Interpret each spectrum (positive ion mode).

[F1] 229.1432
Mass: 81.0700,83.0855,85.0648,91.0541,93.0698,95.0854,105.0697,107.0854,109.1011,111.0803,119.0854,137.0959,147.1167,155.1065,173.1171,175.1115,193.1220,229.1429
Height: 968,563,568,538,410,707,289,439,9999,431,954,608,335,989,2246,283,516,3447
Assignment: Ion C12H21O4+, likely [M+H]+ of C12H20O4; structure open. (p = 0.91). tR 3.1 min.
Annotated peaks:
  229.1429 = C12H21O4+ (precursor)
  193.1220 = C12H17O2+ loss of 2 H2O
  173.1171 = C9H17O3+ loss of C3H4O
  155.1065 = C9H15O2+ loss of C3H6O2
  137.0959 = C9H13O+ loss of C3H8O3
  119.0854 = C9H11+
  111.0803 = C7H11O+
  109.1011 = C8H13+
  107.0854 = C8H11+
  95.0854 = C7H11+
  93.0698 = C7H9+
  91.0541 = C7H7+
  85.0648 = C5H9O+
  83.0855 = C6H11+
  81.0700 = C6H9+

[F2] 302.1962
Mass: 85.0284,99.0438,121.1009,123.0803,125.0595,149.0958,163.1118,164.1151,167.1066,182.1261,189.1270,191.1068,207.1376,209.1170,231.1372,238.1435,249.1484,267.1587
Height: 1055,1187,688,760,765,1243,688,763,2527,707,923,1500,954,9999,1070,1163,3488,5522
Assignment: Ion C15H28NO5+, likely [M+NH4]+ of C15H24O5; structure open. (p = 0.97). tR 3.1 min.
Annotated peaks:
  267.1587 = C15H23O4+ loss of H2O + NH3
  249.1484 = C15H21O3+ loss of 2 H2O + NH3
  238.1435 = C13H20NO3+ loss of C2H8O2
  231.1372 = C15H19O2+ loss of H9NO3
  209.1170 = C12H17O3+ loss of C3H11NO2
  207.1376 = C13H19O2+ loss of C2H9NO3
  191.1068 = C12H15O2+
  189.1270 = C13H17O+
  167.1066 = C10H15O2+
  163.1118 = C11H15O+
  149.0958 = C10H13O+
  125.0595 = C7H9O2+
  123.0803 = C8H11O+
  121.1009 = C9H13+
  99.0438 = C5H7O2+
  85.0284 = C4H5O2+

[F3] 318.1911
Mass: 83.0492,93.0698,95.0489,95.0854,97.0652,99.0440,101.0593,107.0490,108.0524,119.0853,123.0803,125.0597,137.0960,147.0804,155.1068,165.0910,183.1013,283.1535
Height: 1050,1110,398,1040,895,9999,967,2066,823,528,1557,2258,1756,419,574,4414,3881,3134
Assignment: Ion C15H28NO6+, likely [M+NH4]+ of C15H24O6; structure open. (p = 0.90). tR 3.1 min.
Annotated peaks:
  283.1535 = C15H23O5+ loss of H2O + NH3
  183.1013 = C10H15O3+
  165.0910 = C10H13O2+
  155.1068 = C9H15O2+
  147.0804 = C10H11O+
  137.0960 = C9H13O+
  125.0597 = C7H9O2+
  123.0803 = C8H11O+
  119.0853 = C9H11+
  107.0490 = C7H7O+
  101.0593 = C5H9O2+
  99.0440 = C5H7O2+
  97.0652 = C6H9O+
  95.0854 = C7H11+
  93.0698 = C7H9+
  83.0492 = C5H7O+

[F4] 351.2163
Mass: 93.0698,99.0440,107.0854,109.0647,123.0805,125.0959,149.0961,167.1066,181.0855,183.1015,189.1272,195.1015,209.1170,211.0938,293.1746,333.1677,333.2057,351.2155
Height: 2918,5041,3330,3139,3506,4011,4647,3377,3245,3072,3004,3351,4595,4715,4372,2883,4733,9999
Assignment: Ion formula C20H31O5+; adduct and structure open. (p = 1.00). tR 3.2 min.
Annotated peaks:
  351.2155 = C20H31O5+ (precursor)
  333.2057 = C20H29O4+ loss of H2O
  293.1746 = C17H25O4+ loss of C3H6O
  209.1170 = C12H17O3+
  195.1015 = C11H15O3+
  189.1272 = C13H17O+
  183.1015 = C10H15O3+
  181.0855 = C10H13O3+
  167.1066 = C10H15O2+
  149.0961 = C10H13O+
  123.0805 = C8H11O+
  109.0647 = C7H9O+
  107.0854 = C8H11+
  99.0440 = C5H7O2+
  93.0698 = C7H9+

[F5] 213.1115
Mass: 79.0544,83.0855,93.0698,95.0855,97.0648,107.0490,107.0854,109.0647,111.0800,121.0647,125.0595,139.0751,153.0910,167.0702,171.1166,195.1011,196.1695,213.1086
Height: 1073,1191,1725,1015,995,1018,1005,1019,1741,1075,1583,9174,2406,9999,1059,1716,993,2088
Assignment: Ion formula C11H17O4+; adduct and structure open. (p = 0.99). tR 3.2 min.
Annotated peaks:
  195.1011 = C11H15O3+ loss of H2O
  167.0702 = C9H11O3+ loss of C2H6O
  153.0910 = C9H13O2+ loss of C2H4O2
  139.0751 = C8H11O2+ loss of C3H6O2
  125.0595 = C7H9O2+ loss of C4H8O2
  121.0647 = C8H9O+ loss of C3H8O3
  111.0800 = C7H11O+
  109.0647 = C7H9O+
  107.0854 = C8H11+
  107.0490 = C7H7O+
  97.0648 = C6H9O+
  95.0855 = C7H11+
  93.0698 = C7H9+
  83.0855 = C6H11+
  79.0544 = C6H7+

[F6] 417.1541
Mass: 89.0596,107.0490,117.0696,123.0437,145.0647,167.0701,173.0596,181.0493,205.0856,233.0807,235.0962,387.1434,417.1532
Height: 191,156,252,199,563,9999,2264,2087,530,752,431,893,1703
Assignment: Ion formula C22H25O8+; adduct and structure open. Likely class: Furanoid lignans. (p = 0.99). tR 3.2 min.
Annotated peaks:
  417.1532 = C22H25O8+ (precursor)
  387.1434 = C21H23O7+ loss of CH2O
  235.0962 = C13H15O4+
  233.0807 = C13H13O4+
  205.0856 = C12H13O3+
  181.0493 = C9H9O4+
  173.0596 = C11H9O2+
  167.0701 = C9H11O3+
  145.0647 = C10H9O+

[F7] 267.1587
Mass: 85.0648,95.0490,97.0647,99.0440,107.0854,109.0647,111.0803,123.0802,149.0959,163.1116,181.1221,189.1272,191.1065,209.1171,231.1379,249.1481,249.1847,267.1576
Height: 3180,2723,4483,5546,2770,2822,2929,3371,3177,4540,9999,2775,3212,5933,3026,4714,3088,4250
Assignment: Ion formula C15H23O4+; adduct and structure open. (p = 1.00). tR 3.2 min.
Annotated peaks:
  267.1576 = C15H23O4+ (precursor)
  249.1481 = C15H21O3+ loss of H2O
  231.1379 = C15H19O2+ loss of 2 H2O
  209.1171 = C12H17O3+ loss of C3H6O
  191.1065 = C12H15O2+ loss of C3H8O2
  189.1272 = C13H17O+ loss of C2H6O3
  181.1221 = C11H17O2+ loss of C4H6O2
  163.1116 = C11H15O+
  149.0959 = C10H13O+
  123.0802 = C8H11O+
  111.0803 = C7H11O+
  109.0647 = C7H9O+
  107.0854 = C8H11+
  99.0440 = C5H7O2+
  97.0647 = C6H9O+
  95.0490 = C6H7O+
  85.0648 = C5H9O+

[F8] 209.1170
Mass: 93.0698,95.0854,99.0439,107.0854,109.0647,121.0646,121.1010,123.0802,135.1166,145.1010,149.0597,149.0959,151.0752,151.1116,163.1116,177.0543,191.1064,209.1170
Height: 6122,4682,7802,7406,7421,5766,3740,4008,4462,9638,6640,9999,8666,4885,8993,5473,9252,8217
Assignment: Ion formula C12H17O3+; adduct and structure open. (p = 0.99) Co-elutes with F7, which gives this ion as a fragment: possibly formed in the source. tR 3.2 min.
Annotated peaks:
  209.1170 = C12H17O3+ (precursor)
  191.1064 = C12H15O2+ loss of H2O
  163.1116 = C11H15O+ loss of CH2O2
  151.1116 = C10H15O+ loss of C2H2O2
  151.0752 = C9H11O2+ loss of C3H6O
  149.0959 = C10H13O+ loss of C2H4O2
  149.0597 = C9H9O2+ loss of C3H8O
  145.1010 = C11H13+ loss of CH2O2 + H2O
  135.1166 = C10H15+ loss of C2H2O3
  123.0802 = C8H11O+ loss of C4H6O2
  121.1010 = C9H13+ loss of C3H4O3
  121.0646 = C8H9O+ loss of C4H8O2
  109.0647 = C7H9O+
  107.0854 = C8H11+
  99.0439 = C5H7O2+
  95.0854 = C7H11+
  93.0698 = C7H9+

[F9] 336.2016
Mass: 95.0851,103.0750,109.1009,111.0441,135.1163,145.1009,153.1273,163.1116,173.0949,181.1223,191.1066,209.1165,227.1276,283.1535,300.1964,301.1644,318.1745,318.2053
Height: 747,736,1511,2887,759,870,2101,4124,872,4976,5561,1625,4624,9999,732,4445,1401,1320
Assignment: Ion C15H30NO7+, likely [M+NH4]+ of C15H26O7; structure open. (p = 0.93). tR 3.2 min.
Annotated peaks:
  301.1644 = C15H25O6+ loss of H2O + NH3
  283.1535 = C15H23O5+ loss of 2 H2O + NH3
  227.1276 = C12H19O4+
  209.1165 = C12H17O3+
  191.1066 = C12H15O2+
  181.1223 = C11H17O2+
  163.1116 = C11H15O+
  153.1273 = C10H17O+
  145.1009 = C11H13+
  135.1163 = C10H15+
  111.0441 = C6H7O2+
  109.1009 = C8H13+
  103.0750 = C5H11O2+
  95.0851 = C7H11+

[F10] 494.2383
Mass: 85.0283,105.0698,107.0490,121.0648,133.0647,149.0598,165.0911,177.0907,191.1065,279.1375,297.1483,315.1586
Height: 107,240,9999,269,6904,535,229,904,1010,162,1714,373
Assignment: Putatively 1,7-bis(4-hydroxyphenyl)-5-[(2R,3R,4S,5S,6R)-3,4,5-trihydroxy-6-(hydroxymethyl)oxan-2-yl]oxyheptan-3-one (C25H32O9, [M+NH4]+): O=C(CCc1ccc(O)cc1)CC(CCc1ccc(O)cc1)OC1OC(CO)C(O)C(O)C1O No standard was run, so an isomer is possible. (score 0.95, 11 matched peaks). tR 3.2 min.
Annotated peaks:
  315.1586 = C19H23O4+
  297.1483 = C19H21O3+
  191.1065 = C12H15O2+
  177.0907 = C11H13O2+
  165.0911 = C10H13O2+
  149.0598 = C9H9O2+
  133.0647 = C9H9O+
  121.0648 = C8H9O+
  107.0490 = C7H7O+
  105.0698 = C8H9+
  85.0283 = C4H5O2+

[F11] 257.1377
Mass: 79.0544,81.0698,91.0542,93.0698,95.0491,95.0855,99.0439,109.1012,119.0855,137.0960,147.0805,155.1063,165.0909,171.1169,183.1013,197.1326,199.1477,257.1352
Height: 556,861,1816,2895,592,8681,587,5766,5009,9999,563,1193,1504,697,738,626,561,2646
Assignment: Ion formula C13H21O5+; adduct and structure open. (p = 0.90). tR 3.3 min.
Annotated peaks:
  257.1352 = C13H21O5+ (precursor)
  183.1013 = C10H15O3+ loss of C3H6O2
  165.0909 = C10H13O2+ loss of C3H8O3
  155.1063 = C9H15O2+
  147.0805 = C10H11O+
  137.0960 = C9H13O+
  119.0855 = C9H11+
  109.1012 = C8H13+
  99.0439 = C5H7O2+
  95.0855 = C7H11+
  95.0491 = C6H7O+
  93.0698 = C7H9+
  91.0542 = C7H7+
  81.0698 = C6H9+
  79.0544 = C6H7+

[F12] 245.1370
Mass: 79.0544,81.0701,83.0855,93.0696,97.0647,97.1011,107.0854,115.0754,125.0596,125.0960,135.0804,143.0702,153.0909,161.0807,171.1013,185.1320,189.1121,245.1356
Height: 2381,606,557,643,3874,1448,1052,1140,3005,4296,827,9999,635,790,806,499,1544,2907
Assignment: Ion formula C12H21O5+; adduct and structure open. Another ion of the same compound would help confirm this. (p = 0.96). tR 3.3 min.
Annotated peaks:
  245.1356 = C12H21O5+ (precursor)
  189.1121 = C9H17O4+ loss of C3H4O
  171.1013 = C9H15O3+ loss of C3H6O2
  161.0807 = C7H13O4+ loss of C5H8O
  153.0909 = C9H13O2+ loss of C3H8O3
  143.0702 = C7H11O3+
  125.0596 = C7H9O2+
  115.0754 = C6H11O2+
  107.0854 = C8H11+
  97.1011 = C7H13+
  97.0647 = C6H9O+
  93.0696 = C7H9+
  83.0855 = C6H11+
  81.0701 = C6H9+
  79.0544 = C6H7+

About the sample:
Organism listed for the study: Homo sapiens
MS platform: Q Exactive
Preparation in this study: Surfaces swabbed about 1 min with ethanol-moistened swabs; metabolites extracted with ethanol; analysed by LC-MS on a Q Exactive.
Setting: house
Material: surface swab
Extract: ethanol
Data set: Homechem LCMS data
